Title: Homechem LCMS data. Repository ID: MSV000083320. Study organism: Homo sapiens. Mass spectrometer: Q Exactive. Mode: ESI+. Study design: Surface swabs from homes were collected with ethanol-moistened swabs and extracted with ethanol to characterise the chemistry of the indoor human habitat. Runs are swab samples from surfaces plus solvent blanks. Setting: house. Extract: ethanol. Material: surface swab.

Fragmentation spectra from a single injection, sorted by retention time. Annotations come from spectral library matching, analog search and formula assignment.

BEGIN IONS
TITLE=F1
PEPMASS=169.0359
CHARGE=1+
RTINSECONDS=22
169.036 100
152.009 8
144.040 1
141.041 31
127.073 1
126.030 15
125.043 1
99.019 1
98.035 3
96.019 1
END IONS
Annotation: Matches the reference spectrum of Uric acid. Formula C5H4N4O3, ion [M+H]+, structure O=c1[nH]c(=O)c2[nH]c(=O)[nH]c2[nH]1.
Assigned peaks: 169.036 = C5H5N4O3+ (precursor) | 141.041 = C4H5N4O2+ | 126.030 = C4H4N3O2+ | 99.019 = C3H3N2O2+ | 98.035 = C3H4N3O+ | 96.019 = C3H2N3O+

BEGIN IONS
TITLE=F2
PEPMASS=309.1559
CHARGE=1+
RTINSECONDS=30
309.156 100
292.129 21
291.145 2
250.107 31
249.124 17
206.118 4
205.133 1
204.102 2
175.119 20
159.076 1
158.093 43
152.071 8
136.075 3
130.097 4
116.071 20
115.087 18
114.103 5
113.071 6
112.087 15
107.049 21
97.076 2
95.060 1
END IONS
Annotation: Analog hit: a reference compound | NC(=NCCCC(N)C(=O)O)NC(=O)Cc1ccccc1 | [M+H]+ | delta +15.9949 | +O. That gives C14H20N4O4 ([M+H]+). Reads as an extra oxygen (hydroxylated or oxidized form).
Assigned peaks: 309.156 = C14H21N4O4+ (precursor) | 292.129 = C14H18N3O4+ | 291.145 = C14H19N4O3+ | 250.107 = C13H16NO4+ | 249.124 = C13H17N2O3+ | 206.118 = C12H16NO2+ | 205.133 = C12H17N2O+ | 204.102 = C12H14NO2+ | 175.119 = C6H15N4O2+ | 159.076 = C6H11N2O3+ | 158.093 = C6H12N3O2+ | 152.071 = C8H10NO2+ | 136.075 = C8H10NO+ | 130.097 = C5H12N3O+ | 116.071 = C5H10NO2+ | 115.087 = C5H11N2O+ | 114.103 = C5H12N3+ | 113.071 = C5H9N2O+ | 112.087 = C5H10N3+ | 107.049 = C7H7O+ | 97.076 = C5H9N2+ | 95.060 = C5H7N2+

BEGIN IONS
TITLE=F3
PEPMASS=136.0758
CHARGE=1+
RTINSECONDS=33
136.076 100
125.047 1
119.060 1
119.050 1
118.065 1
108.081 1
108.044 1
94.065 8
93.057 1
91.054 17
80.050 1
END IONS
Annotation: The ion is C8H10NO+. (p = 1.00).
Assigned peaks: 136.076 = C8H10NO+ (precursor) | 118.065 = C8H8N+ | 108.081 = C7H10N+ | 108.044 = C6H6NO+ | 94.065 = C6H8N+ | 91.054 = C7H7+ | 80.050 = C5H6N+

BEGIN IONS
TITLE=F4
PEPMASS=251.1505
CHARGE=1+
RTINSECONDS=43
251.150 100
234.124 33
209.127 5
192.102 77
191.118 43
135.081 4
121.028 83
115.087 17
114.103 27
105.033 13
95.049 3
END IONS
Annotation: Ion C12H19N4O2+, likely [M+H]+ of C12H18N4O2; structure open. (p = 0.98).
Assigned peaks: 251.150 = C12H19N4O2+ (precursor) | 234.124 = C12H16N3O2+ | 192.102 = C11H14NO2+ | 191.118 = C11H15N2O+ | 135.081 = C9H11O+ | 121.028 = C7H5O2+ | 115.087 = C5H11N2O+ | 114.103 = C5H12N3+ | 105.033 = C7H5O+
Structure candidates for C12H18N4O2 [M+H]+, most likely first: N-[4-(diaminomethylideneamino)butyl]-4-hydroxybenzamide, NC(N)=NCCCCNC(=O)c1ccc(O)cc1: 21% | other: 79%

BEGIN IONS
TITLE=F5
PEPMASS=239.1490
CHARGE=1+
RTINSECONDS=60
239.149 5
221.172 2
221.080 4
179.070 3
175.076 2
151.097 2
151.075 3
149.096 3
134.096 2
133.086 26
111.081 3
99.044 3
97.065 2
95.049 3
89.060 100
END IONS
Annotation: [M+H]+ of C10H22O6: pentaethylene glycol, OCCOCCOCCOCCOCCO. (p = 0.95).
Assigned peaks: 239.149 = C10H23O6+ (precursor) | 133.086 = C6H13O3+ from *CCOCCOCCO | 89.060 = C4H9O2+ from *CCOCCO
Structure candidates for C10H22O6 [M+H]+, most likely first: pentaethylene glycol, OCCOCCOCCOCCOCCO: 95% | other: 5%

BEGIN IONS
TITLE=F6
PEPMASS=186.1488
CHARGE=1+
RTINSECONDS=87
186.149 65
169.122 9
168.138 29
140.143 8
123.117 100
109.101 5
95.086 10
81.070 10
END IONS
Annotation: The ion is C10H20NO2+. (p = 0.92).
Assigned peaks: 186.149 = C10H20NO2+ (precursor) | 169.122 = C10H17O2+ | 168.138 = C10H18NO+ | 140.143 = C9H18N+ | 123.117 = C9H15+ | 109.101 = C8H13+ | 95.086 = C7H11+ | 81.070 = C6H9+

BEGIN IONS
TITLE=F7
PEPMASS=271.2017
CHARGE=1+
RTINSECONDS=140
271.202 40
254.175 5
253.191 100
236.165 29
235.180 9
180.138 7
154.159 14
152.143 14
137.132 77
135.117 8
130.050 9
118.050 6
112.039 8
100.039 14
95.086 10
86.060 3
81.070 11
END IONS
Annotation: Ion C14H27N2O3+, likely [M+H]+ of C14H26N2O3; structure open. (p = 0.80).
Assigned peaks: 271.202 = C14H27N2O3+ (precursor) | 254.175 = C14H24NO3+ | 253.191 = C14H25N2O2+ | 236.165 = C14H22NO2+ | 235.180 = C14H23N2O+ | 180.138 = C11H18NO+ | 154.159 = C10H20N+ | 152.143 = C10H18N+ | 137.132 = C10H17+ | 135.117 = C10H15+ | 130.050 = C5H8NO3+ | 118.050 = C4H8NO3+ | 112.039 = C5H6NO2+ | 100.039 = C4H6NO2+ | 95.086 = C7H11+ | 81.070 = C6H9+

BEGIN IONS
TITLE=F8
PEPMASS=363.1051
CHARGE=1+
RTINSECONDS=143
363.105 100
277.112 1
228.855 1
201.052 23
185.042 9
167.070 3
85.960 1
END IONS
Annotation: The ion is C16H20NaO8+. (p = 0.98).
Assigned peaks: 363.105 = C16H20NaO8+ (precursor) | 201.052 = C10H10NaO3+ | 185.042 = C6H10NaO5+ | 167.070 = C9H11O3+
Structure candidates for C16H20O8 [M+Na]+, most likely first: Cc1ccc(C=CC(=O)OC2OC(CO)C(O)C(O)C2O)cc1O: 5% | COc1ccc(C=CC(=O)OC2OC(CO)C(O)C(O)C2O)cc1 (in silico): 5% | other: 90%

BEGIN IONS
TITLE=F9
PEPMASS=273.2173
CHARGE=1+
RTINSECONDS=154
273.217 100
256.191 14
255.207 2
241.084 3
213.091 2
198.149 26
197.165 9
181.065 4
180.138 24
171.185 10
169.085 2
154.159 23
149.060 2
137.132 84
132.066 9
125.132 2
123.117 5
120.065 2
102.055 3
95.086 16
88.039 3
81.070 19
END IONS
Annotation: Ion C14H29N2O3+, likely [M+H]+ of C14H28N2O3; structure open. (p = 0.71).
Assigned peaks: 273.217 = C14H29N2O3+ (precursor) | 256.191 = C14H26NO3+ | 198.149 = C11H20NO2+ | 197.165 = C11H21N2O+ | 180.138 = C11H18NO+ | 171.185 = C10H23N2+ | 154.159 = C10H20N+ | 137.132 = C10H17+ | 132.066 = C5H10NO3+ | 123.117 = C9H15+ | 95.086 = C7H11+ | 81.070 = C6H9+

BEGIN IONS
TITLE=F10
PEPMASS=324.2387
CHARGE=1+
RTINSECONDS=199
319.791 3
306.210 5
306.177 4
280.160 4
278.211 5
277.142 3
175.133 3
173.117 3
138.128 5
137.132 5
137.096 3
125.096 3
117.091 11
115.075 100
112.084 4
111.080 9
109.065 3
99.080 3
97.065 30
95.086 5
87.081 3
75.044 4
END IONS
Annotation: Ion C15H34NO6+, likely [M+NH4]+ of C15H30O6; structure open. (p = 0.94).
Assigned peaks: 137.132 = C10H17+ | 117.091 = C6H13O2+ | 115.075 = C6H11O2+ | 111.080 = C7H11O+ | 97.065 = C6H9O+ | 95.086 = C7H11+

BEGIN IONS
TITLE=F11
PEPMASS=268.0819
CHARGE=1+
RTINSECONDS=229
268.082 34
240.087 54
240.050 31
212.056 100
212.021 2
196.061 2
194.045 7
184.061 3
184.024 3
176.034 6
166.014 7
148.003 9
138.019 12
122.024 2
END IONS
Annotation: The ion is C12H14NO6+. (p = 0.94).
Assigned peaks: 268.082 = C12H14NO6+ (precursor) | 240.087 = C11H14NO5+ | 240.050 = C10H10NO6+ | 212.056 = C9H10NO5+ | 194.045 = C9H8NO4+ | 176.034 = C9H6NO3+ | 166.014 = C7H4NO4+ | 138.019 = C6H4NO3+

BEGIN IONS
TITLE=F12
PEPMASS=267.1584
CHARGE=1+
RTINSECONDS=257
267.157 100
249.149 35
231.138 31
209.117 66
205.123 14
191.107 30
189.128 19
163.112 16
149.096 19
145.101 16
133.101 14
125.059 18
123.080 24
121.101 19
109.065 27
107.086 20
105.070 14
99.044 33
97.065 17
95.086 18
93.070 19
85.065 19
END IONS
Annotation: No confident match or formula.

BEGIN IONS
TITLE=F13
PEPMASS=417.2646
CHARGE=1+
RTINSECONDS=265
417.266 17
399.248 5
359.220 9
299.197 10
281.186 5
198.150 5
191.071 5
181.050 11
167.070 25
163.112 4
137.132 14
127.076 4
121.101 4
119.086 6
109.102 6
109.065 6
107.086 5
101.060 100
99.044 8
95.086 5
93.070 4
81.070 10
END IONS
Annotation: The ion is C25H37O5+. (p = 0.98).
Assigned peaks: 417.266 = C25H37O5+ (precursor) | 181.050 = C9H9O4+ | 167.070 = C9H11O3+ | 163.112 = C11H15O+ | 137.132 = C10H17+ | 127.076 = C7H11O2+ | 121.101 = C9H13+ | 119.086 = C9H11+ | 109.102 = C8H13+ | 109.065 = C7H9O+ | 107.086 = C8H11+ | 101.060 = C5H9O2+ | 99.044 = C5H7O2+ | 95.086 = C7H11+ | 93.070 = C7H9+ | 81.070 = C6H9+

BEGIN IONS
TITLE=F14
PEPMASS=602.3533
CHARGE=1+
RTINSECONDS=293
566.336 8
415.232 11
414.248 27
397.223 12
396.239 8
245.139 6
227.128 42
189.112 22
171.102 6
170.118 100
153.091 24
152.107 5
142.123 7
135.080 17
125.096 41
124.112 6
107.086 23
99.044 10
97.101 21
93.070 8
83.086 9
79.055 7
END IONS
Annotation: Ion formula probably C30H52NO11+. (p = 0.67).
Assigned peaks: 415.232 = C21H35O8+ | 414.248 = C21H36NO7+ | 397.223 = C21H33O7+ | 396.239 = C21H34NO6+ | 245.139 = C12H21O5+ | 227.128 = C12H19O4+ | 189.112 = C9H17O4+ | 171.102 = C9H15O3+ | 170.118 = C9H16NO2+ | 153.091 = C9H13O2+ | 152.107 = C9H14NO+ | 142.123 = C8H16NO+ | 135.080 = C9H11O+ | 125.096 = C8H13O+ | 124.112 = C8H14N+ | 107.086 = C8H11+ | 99.044 = C5H7O2+ | 97.101 = C7H13+ | 93.070 = C7H9+ | 83.086 = C6H11+ | 79.055 = C6H7+

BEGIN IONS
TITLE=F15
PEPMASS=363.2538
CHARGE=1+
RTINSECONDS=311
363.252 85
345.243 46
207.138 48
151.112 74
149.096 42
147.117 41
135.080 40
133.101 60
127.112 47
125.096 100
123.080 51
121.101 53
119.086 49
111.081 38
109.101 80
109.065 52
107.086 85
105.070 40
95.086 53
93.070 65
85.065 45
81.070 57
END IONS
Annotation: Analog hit: FA 18:3;O2 | [M+H-H2O]+ | delta +70.0419 | +C4H6O. Ion formula C22H35O4+. Treat the relationship as a lead only.
Assigned peaks: 363.252 = C22H35O4+ (precursor) | 345.243 = C22H33O3+ | 207.138 = C13H19O2+ | 151.112 = C10H15O+ | 149.096 = C10H13O+ | 147.117 = C11H15+ | 135.080 = C9H11O+ | 133.101 = C10H13+ | 125.096 = C8H13O+ | 123.080 = C8H11O+ | 121.101 = C9H13+ | 119.086 = C9H11+ | 111.081 = C7H11O+ | 109.101 = C8H13+ | 109.065 = C7H9O+ | 107.086 = C8H11+ | 105.070 = C8H9+ | 95.086 = C7H11+ | 93.070 = C7H9+ | 85.065 = C5H9O+ | 81.070 = C6H9+

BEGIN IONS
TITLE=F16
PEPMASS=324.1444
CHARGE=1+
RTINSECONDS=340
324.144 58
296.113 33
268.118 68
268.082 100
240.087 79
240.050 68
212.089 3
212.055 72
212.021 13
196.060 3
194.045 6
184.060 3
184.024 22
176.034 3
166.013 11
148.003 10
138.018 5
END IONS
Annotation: Ion formula probably C16H22NO6+. (p = 0.88).
Assigned peaks: 324.144 = C16H22NO6+ (precursor) | 296.113 = C14H18NO6+ | 268.118 = C13H18NO5+ | 268.082 = C12H14NO6+ | 240.087 = C11H14NO5+ | 240.050 = C10H10NO6+ | 212.055 = C9H10NO5+ | 194.045 = C9H8NO4+ | 184.024 = C7H6NO5+ | 166.013 = C7H4NO4+ | 138.018 = C6H4NO3+

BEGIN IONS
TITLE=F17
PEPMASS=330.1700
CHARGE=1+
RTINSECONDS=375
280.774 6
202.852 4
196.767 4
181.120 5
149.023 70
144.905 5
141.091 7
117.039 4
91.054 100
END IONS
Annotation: The ion is C19H24NO4+. (p = 1.00).
Assigned peaks: 149.023 = C8H5O3+ | 141.091 = C8H13O2+ | 91.054 = C7H7+

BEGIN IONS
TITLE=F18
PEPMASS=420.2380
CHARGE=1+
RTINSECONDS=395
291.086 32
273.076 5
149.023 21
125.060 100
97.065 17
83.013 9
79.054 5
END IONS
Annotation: Ion formula probably C23H34NO6+. (p = 0.90).
Assigned peaks: 291.086 = C15H15O6+ | 149.023 = C8H5O3+ | 125.060 = C7H9O2+ | 97.065 = C6H9O+ | 83.013 = C4H3O2+ | 79.054 = C6H7+

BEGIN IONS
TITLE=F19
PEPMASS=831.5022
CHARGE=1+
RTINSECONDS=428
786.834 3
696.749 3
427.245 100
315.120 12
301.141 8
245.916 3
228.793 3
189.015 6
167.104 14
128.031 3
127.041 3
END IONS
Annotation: The ion is C48H72NaO10+. (p = 0.99).
Assigned peaks: 427.245 = C24H36NaO5+ | 315.120 = C16H20NaO5+ | 301.141 = C16H22NaO4+ | 189.015 = C8H6NaO4+ | 167.104 = C8H16NaO2+

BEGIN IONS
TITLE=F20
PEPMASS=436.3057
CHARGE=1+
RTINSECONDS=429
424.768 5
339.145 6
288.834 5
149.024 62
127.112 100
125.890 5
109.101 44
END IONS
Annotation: Ion C25H42NO5+, likely [M+NH4]+ of C25H38O5; structure open. (p = 0.96).
Assigned peaks: 149.024 = C8H5O3+ | 127.112 = C8H15O+ | 109.101 = C8H13+

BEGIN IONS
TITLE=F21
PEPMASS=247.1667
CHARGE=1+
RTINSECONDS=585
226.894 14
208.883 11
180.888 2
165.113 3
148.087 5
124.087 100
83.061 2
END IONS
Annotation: The ion is C12H19N6+. Another ion of the same compound would help confirm this. (p = 0.93).
Assigned peaks: 148.087 = C8H10N3+ | 124.087 = C6H10N3+
